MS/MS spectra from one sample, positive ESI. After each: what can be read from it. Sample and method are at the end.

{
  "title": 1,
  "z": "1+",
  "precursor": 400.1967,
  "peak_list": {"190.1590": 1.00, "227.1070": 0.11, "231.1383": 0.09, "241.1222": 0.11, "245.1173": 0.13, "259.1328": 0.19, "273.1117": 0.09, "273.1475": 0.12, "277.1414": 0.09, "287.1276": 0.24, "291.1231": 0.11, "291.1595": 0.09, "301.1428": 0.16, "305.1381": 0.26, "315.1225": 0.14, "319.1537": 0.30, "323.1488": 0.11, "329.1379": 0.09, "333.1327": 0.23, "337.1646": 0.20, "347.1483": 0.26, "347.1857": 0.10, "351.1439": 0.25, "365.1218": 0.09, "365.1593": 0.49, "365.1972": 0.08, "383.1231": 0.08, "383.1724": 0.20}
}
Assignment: Ion formula C19H30NO8+; adduct and structure open. Retention 6.3 min.
Peak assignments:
190.1590: C13H20N+
231.1383: C15H19O2+
241.1222: C16H17O2+
259.1328: C16H19O3+
273.1117: C16H17O4+
287.1276: C17H19O4+
291.1231: C16H19O5+
291.1595: C17H23O4+
301.1428: C18H21O4+ (loss of CH9NO4)
305.1381: C17H21O5+ (loss of C2H9NO3)
315.1225: C18H19O5+ (loss of CH11NO3)
319.1537: C18H23O5+ (loss of CH7NO3)
323.1488: C17H23O6+ (loss of C2H7NO2)
329.1379: C19H21O5+ (loss of H9NO3)
333.1327: C18H21O6+ (loss of CH9NO2)
337.1646: C18H25O6+ (loss of CH5NO2)
347.1483: C19H23O6+ (loss of 2 H2O + NH3)
351.1439: C18H23O7+ (loss of CH7NO)
365.1593: C19H25O7+ (loss of H2O + NH3)

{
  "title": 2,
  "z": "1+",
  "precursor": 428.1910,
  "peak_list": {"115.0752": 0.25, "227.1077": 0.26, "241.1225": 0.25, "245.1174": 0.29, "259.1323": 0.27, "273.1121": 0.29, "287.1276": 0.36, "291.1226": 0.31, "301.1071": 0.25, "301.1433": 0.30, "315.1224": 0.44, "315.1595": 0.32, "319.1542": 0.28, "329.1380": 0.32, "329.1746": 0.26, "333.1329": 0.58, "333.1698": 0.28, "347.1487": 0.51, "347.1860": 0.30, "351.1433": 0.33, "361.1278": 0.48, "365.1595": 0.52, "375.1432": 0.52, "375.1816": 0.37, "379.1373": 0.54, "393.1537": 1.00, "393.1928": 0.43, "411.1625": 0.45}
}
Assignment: Ion C20H30NO9+, likely [M+NH4]+ of C20H26O9; structure open. Retention 6.3 min.
Peak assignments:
115.0752: C6H11O2+
227.1077: C15H15O2+
245.1174: C15H17O3+
259.1323: C16H19O3+
287.1276: C17H19O4+
291.1226: C16H19O5+
301.1071: C17H17O5+
301.1433: C18H21O4+
315.1224: C18H19O5+
315.1595: C19H23O4+
319.1542: C18H23O5+
329.1380: C19H21O5+ (loss of CH9NO4)
333.1329: C18H21O6+ (loss of C2H9NO3)
333.1698: C19H25O5+ (loss of CH5NO4)
347.1487: C19H23O6+ (loss of CH7NO3)
351.1433: C18H23O7+ (loss of C2H7NO2)
361.1278: C19H21O7+ (loss of CH9NO2)
365.1595: C19H25O7+ (loss of CH5NO2)
375.1432: C20H23O7+ (loss of 2 H2O + NH3)
393.1537: C20H25O8+ (loss of H2O + NH3)

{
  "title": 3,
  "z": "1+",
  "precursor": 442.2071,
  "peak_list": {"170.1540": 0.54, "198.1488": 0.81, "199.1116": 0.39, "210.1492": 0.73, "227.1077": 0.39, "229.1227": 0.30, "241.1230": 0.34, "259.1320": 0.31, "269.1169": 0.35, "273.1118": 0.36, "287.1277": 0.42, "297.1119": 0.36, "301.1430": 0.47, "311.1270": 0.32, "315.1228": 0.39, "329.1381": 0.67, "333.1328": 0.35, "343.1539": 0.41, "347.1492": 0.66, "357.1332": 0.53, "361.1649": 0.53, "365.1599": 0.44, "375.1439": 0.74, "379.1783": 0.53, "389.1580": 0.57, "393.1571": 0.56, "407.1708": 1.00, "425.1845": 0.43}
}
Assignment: Ion formula C21H32NO9+; adduct and structure open. Retention 6.4 min.
Peak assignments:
170.1540: C10H20NO+
198.1488: C11H20NO2+
199.1116: C14H15O+
210.1492: C12H20NO2+
227.1077: C15H15O2+
229.1227: C15H17O2+
241.1230: C16H17O2+
297.1119: C18H17O4+
301.1430: C18H21O4+
315.1228: C18H19O5+
329.1381: C19H21O5+
333.1328: C18H21O6+
343.1539: C20H23O5+ (loss of CH9NO4)
347.1492: C19H23O6+ (loss of C2H9NO3)
357.1332: C20H21O6+ (loss of CH11NO3)
361.1649: C20H25O6+ (loss of CH7NO3)
365.1599: C19H25O7+ (loss of C2H7NO2)
375.1439: C20H23O7+ (loss of CH9NO2)
407.1708: C21H27O8+ (loss of H2O + NH3)

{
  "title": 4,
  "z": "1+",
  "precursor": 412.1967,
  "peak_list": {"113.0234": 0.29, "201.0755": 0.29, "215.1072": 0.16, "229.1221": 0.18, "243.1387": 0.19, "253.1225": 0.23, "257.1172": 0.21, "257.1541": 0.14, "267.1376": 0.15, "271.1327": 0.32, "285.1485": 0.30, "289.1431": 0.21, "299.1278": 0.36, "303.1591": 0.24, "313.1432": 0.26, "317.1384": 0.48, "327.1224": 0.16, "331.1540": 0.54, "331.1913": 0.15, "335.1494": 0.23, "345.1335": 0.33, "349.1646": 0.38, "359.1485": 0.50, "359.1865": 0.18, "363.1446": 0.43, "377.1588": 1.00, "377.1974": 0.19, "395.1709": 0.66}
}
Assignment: Ion C20H30NO8+, likely [M+NH4]+ of C20H26O8; structure open. Retention 6.2 min.
Peak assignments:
113.0234: C5H5O3+
201.0755: C9H13O5+
215.1072: C14H15O2+
229.1221: C15H17O2+
243.1387: C16H19O2+
253.1225: C17H17O2+
257.1541: C17H21O2+
267.1376: C18H19O2+
271.1327: C17H19O3+
285.1485: C18H21O3+
289.1431: C17H21O4+
299.1278: C18H19O4+
303.1591: C18H23O4+
313.1432: C19H21O4+ (loss of CH9NO4)
317.1384: C18H21O5+ (loss of C2H9NO3)
327.1224: C19H19O5+ (loss of CH11NO3)
331.1540: C19H23O5+ (loss of CH7NO3)
335.1494: C18H23O6+ (loss of C2H7NO2)
345.1335: C19H21O6+ (loss of CH9NO2)
349.1646: C19H25O6+ (loss of CH5NO2)
359.1485: C20H23O6+ (loss of 2 H2O + NH3)
363.1446: C19H23O7+ (loss of CH7NO)
377.1588: C20H25O7+ (loss of H2O + NH3)
395.1709: C20H27O8+ (loss of NH3)

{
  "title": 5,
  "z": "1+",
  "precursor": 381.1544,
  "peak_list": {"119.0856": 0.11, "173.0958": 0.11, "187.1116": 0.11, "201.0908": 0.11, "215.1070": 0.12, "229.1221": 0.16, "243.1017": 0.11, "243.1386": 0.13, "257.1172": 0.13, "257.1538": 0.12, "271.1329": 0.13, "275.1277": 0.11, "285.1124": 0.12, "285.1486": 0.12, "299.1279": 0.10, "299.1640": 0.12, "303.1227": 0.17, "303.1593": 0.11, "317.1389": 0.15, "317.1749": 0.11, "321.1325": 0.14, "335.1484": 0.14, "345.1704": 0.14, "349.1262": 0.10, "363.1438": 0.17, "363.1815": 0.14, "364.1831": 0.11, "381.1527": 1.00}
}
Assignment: Ion formula C19H25O8+; adduct and structure open. Retention 6.3 min.
Peak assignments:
119.0856: C9H11+
173.0958: C12H13O+
187.1116: C13H15O+
201.0908: C13H13O2+
215.1070: C14H15O2+
229.1221: C15H17O2+
243.1017: C15H15O3+
243.1386: C16H19O2+
257.1172: C16H17O3+
257.1538: C17H21O2+
271.1329: C17H19O3+
275.1277: C16H19O4+
285.1124: C17H17O4+ (loss of C2H8O4)
285.1486: C18H21O3+ (loss of CH4O5)
299.1279: C18H19O4+ (loss of CH6O4)
303.1227: C17H19O5+ (loss of C2H6O3)
303.1593: C18H23O4+ (loss of CH2O4)
317.1389: C18H21O5+ (loss of CH2O2 + H2O)
321.1325: C17H21O6+ (loss of C2H4O2)
335.1484: C18H23O6+ (loss of CH2O2)
363.1438: C19H23O7+ (loss of H2O)
381.1527: C19H25O8+ precursor

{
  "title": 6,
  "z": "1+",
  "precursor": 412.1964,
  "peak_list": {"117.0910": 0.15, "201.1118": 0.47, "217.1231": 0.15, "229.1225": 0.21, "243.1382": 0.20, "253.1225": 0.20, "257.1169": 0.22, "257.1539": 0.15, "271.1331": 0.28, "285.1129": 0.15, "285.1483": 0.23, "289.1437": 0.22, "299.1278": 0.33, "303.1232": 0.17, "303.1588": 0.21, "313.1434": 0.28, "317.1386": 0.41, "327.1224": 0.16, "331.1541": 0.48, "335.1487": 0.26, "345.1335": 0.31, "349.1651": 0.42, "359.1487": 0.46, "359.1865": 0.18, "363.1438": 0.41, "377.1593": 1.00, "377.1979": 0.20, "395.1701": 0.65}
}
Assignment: Ion C20H30NO8+, likely [M+NH4]+ of C20H26O8; structure open. Retention 6.3 min.
Peak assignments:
117.0910: C6H13O2+
201.1118: C10H17O4+
217.1231: C14H17O2+
229.1225: C15H17O2+
243.1382: C16H19O2+
253.1225: C17H17O2+
257.1539: C17H21O2+
271.1331: C17H19O3+
285.1129: C17H17O4+
285.1483: C18H21O3+
289.1437: C17H21O4+
299.1278: C18H19O4+
303.1232: C17H19O5+
303.1588: C18H23O4+
313.1434: C19H21O4+ (loss of CH9NO4)
317.1386: C18H21O5+ (loss of C2H9NO3)
327.1224: C19H19O5+ (loss of CH11NO3)
331.1541: C19H23O5+ (loss of CH7NO3)
335.1487: C18H23O6+ (loss of C2H7NO2)
345.1335: C19H21O6+ (loss of CH9NO2)
349.1651: C19H25O6+ (loss of CH5NO2)
359.1487: C20H23O6+ (loss of 2 H2O + NH3)
363.1438: C19H23O7+ (loss of CH7NO)
377.1593: C20H25O7+ (loss of H2O + NH3)
395.1701: C20H27O8+ (loss of NH3)

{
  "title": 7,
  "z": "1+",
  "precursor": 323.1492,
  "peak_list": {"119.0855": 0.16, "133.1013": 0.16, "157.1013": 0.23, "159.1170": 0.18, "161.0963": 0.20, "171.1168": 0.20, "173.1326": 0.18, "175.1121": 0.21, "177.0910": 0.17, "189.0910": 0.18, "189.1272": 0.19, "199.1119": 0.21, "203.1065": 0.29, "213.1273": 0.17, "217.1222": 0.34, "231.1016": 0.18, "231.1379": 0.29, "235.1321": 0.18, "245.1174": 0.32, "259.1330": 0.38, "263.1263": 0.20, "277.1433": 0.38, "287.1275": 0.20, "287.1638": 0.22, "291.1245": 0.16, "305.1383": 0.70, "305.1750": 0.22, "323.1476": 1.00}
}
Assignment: Ion formula C17H23O6+; adduct and structure open. Retention 6.2 min.
Peak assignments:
119.0855: C9H11+
133.1013: C10H13+
157.1013: C12H13+
159.1170: C12H15+
161.0963: C11H13O+
171.1168: C13H15+
173.1326: C13H17+
175.1121: C12H15O+
177.0910: C11H13O2+
189.0910: C12H13O2+
189.1272: C13H17O+
199.1119: C14H15O+
203.1065: C13H15O2+
213.1273: C15H17O+
217.1222: C14H17O2+
231.1016: C14H15O3+ (loss of C3H8O3)
231.1379: C15H19O2+ (loss of C2H4O4)
235.1321: C14H19O3+ (loss of C3H4O3)
245.1174: C15H17O3+ (loss of C2H6O3)
259.1330: C16H19O3+ (loss of CH2O2 + H2O)
277.1433: C16H21O4+ (loss of CH2O2)
287.1275: C17H19O4+ (loss of 2 H2O)
305.1383: C17H21O5+ (loss of H2O)
323.1476: C17H23O6+ precursor

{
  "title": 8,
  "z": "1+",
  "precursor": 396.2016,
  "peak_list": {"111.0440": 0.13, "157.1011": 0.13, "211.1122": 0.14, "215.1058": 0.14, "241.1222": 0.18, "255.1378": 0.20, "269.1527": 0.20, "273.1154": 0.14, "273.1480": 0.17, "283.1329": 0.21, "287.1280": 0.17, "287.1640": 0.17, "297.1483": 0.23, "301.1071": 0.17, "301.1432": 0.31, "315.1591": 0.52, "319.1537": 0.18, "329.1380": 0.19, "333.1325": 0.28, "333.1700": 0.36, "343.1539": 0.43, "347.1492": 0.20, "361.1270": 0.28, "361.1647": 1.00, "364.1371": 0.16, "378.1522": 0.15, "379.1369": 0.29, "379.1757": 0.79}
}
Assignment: Ion C20H30NO7+, likely [M+NH4]+ of C20H26O7; structure open. Retention 6.3 min.
Peak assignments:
111.0440: C6H7O2+
157.1011: C12H13+
211.1122: C15H15O+
215.1058: C14H15O2+
255.1378: C17H19O2+
273.1480: C17H21O3+
283.1329: C18H19O3+
287.1280: C17H19O4+
287.1640: C18H23O3+
297.1483: C19H21O3+ (loss of CH9NO4)
301.1071: C17H17O5+ (loss of C3H13NO2)
301.1432: C18H21O4+ (loss of C2H9NO3)
315.1591: C19H23O4+ (loss of CH7NO3)
319.1537: C18H23O5+ (loss of C2H7NO2)
329.1380: C19H21O5+ (loss of CH9NO2)
333.1325: C18H21O6+ (loss of C2H9NO)
333.1700: C19H25O5+ (loss of CH5NO2)
343.1539: C20H23O5+ (loss of 2 H2O + NH3)
347.1492: C19H23O6+ (loss of CH7NO)
361.1647: C20H25O6+ (loss of H2O + NH3)
379.1757: C20H27O7+ (loss of NH3)

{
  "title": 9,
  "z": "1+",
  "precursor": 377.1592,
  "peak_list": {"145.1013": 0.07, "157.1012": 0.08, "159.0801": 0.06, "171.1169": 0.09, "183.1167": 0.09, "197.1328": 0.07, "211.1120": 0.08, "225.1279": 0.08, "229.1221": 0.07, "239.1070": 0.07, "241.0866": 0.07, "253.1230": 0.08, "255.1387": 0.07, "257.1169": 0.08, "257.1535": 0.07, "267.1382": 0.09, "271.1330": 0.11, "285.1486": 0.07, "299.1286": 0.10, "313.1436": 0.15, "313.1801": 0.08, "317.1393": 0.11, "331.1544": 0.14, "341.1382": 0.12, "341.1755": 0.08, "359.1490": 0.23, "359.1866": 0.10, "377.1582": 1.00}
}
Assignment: Ion formula C20H25O7+; adduct and structure open. Retention 6.3 min.
Peak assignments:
145.1013: C11H13+
157.1012: C12H13+
159.0801: C11H11O+
171.1169: C13H15+
183.1167: C14H15+
197.1328: C15H17+
211.1120: C15H15O+
225.1279: C16H17O+
229.1221: C15H17O2+
239.1070: C16H15O2+
241.0866: C15H13O3+
253.1230: C17H17O2+
255.1387: C17H19O2+
257.1169: C16H17O3+
257.1535: C17H21O2+
267.1382: C18H19O2+
271.1330: C17H19O3+
285.1486: C18H21O3+ (loss of C2H4O4)
299.1286: C18H19O4+ (loss of C2H6O3)
313.1436: C19H21O4+ (loss of CH2O2 + H2O)
317.1393: C18H21O5+ (loss of C2H4O2)
331.1544: C19H23O5+ (loss of CH2O2)
341.1382: C20H21O5+ (loss of 2 H2O)
359.1490: C20H23O6+ (loss of H2O)
377.1582: C20H25O7+ precursor

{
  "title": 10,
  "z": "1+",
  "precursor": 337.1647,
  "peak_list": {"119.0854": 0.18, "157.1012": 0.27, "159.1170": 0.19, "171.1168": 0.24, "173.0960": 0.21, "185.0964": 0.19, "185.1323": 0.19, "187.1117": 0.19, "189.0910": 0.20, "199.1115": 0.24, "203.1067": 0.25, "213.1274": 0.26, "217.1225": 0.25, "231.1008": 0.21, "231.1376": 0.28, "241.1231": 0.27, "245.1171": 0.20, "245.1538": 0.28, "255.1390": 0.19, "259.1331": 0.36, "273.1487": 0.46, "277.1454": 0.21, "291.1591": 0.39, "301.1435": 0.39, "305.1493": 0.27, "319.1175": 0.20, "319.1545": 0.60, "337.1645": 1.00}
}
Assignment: Ion formula C18H25O6+; adduct and structure open. Retention 6.4 min.
Peak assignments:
119.0854: C9H11+
157.1012: C12H13+
159.1170: C12H15+
171.1168: C13H15+
173.0960: C12H13O+
185.0964: C13H13O+
185.1323: C14H17+
187.1117: C13H15O+
189.0910: C12H13O2+
199.1115: C14H15O+
203.1067: C13H15O2+
213.1274: C15H17O+
217.1225: C14H17O2+
231.1008: C14H15O3+
231.1376: C15H19O2+
241.1231: C16H17O2+ (loss of C2H8O4)
245.1171: C15H17O3+ (loss of C3H8O3)
245.1538: C16H21O2+ (loss of C2H4O4)
255.1390: C17H19O2+ (loss of CH6O4)
259.1331: C16H19O3+ (loss of C2H6O3)
273.1487: C17H21O3+ (loss of CH2O2 + H2O)
291.1591: C17H23O4+ (loss of CH2O2)
301.1435: C18H21O4+ (loss of 2 H2O)
319.1545: C18H23O5+ (loss of H2O)
337.1645: C18H25O6+ precursor

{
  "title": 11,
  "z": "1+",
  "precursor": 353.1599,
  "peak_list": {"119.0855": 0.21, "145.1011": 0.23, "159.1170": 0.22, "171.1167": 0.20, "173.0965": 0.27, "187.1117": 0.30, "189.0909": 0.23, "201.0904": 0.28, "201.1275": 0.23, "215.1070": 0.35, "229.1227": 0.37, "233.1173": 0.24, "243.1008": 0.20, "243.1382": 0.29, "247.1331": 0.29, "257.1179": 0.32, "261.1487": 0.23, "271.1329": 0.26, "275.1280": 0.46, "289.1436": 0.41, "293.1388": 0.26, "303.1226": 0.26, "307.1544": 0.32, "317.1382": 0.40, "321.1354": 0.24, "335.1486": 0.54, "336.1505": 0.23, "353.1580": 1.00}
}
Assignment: Ion C18H25O7+, likely [M+H]+ of C18H24O7; structure open. Retention 6.2 min.
Peak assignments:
119.0855: C9H11+
145.1011: C11H13+
159.1170: C12H15+
171.1167: C13H15+
173.0965: C12H13O+
187.1117: C13H15O+
189.0909: C12H13O2+
201.0904: C13H13O2+
201.1275: C14H17O+
215.1070: C14H15O2+
229.1227: C15H17O2+
233.1173: C14H17O3+
243.1008: C15H15O3+
243.1382: C16H19O2+
247.1331: C15H19O3+
257.1179: C16H17O3+ (loss of C2H8O4)
261.1487: C16H21O3+ (loss of C2H4O4)
271.1329: C17H19O3+ (loss of CH6O4)
275.1280: C16H19O4+ (loss of C2H6O3)
289.1436: C17H21O4+ (loss of CH2O2 + H2O)
293.1388: C16H21O5+ (loss of C2H4O2)
303.1226: C17H19O5+ (loss of CH6O2)
307.1544: C17H23O5+ (loss of CH2O2)
317.1382: C18H21O5+ (loss of 2 H2O)
335.1486: C18H23O6+ (loss of H2O)
353.1580: C18H25O7+ precursor

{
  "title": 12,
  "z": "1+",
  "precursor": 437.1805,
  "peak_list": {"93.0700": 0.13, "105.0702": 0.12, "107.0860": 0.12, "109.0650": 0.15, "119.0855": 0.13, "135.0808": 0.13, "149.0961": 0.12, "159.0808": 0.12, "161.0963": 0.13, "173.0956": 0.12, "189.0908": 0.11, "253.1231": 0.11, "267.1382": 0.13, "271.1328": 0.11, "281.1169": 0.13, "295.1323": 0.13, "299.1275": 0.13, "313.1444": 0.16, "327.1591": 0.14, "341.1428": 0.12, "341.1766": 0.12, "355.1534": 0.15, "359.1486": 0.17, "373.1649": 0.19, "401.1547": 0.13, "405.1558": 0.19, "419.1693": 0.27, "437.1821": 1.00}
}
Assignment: Ion C22H29O9+, likely [M+H]+ of C22H28O9; structure open. Likely class: Prenol lipids. Retention 6.2 min.
Peak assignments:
93.0700: C7H9+
105.0702: C8H9+
107.0860: C8H11+
109.0650: C7H9O+
119.0855: C9H11+
135.0808: C9H11O+
149.0961: C10H13O+
159.0808: C11H11O+
161.0963: C11H13O+
173.0956: C12H13O+
189.0908: C12H13O2+
253.1231: C17H17O2+
267.1382: C18H19O2+
271.1328: C17H19O3+
295.1323: C19H19O3+
299.1275: C18H19O4+
313.1444: C19H21O4+
327.1591: C20H23O4+
355.1534: C21H23O5+ (loss of CH6O4)
359.1486: C20H23O6+ (loss of C2H6O3)
373.1649: C21H25O6+ (loss of CH2O2 + H2O)
405.1558: C21H25O8+ (loss of CH4O)
419.1693: C22H27O8+ (loss of H2O)
437.1821: C22H29O9+ precursor

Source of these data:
Source given for the study: environmental samples
Mass spectrometer: Q Exactive
Run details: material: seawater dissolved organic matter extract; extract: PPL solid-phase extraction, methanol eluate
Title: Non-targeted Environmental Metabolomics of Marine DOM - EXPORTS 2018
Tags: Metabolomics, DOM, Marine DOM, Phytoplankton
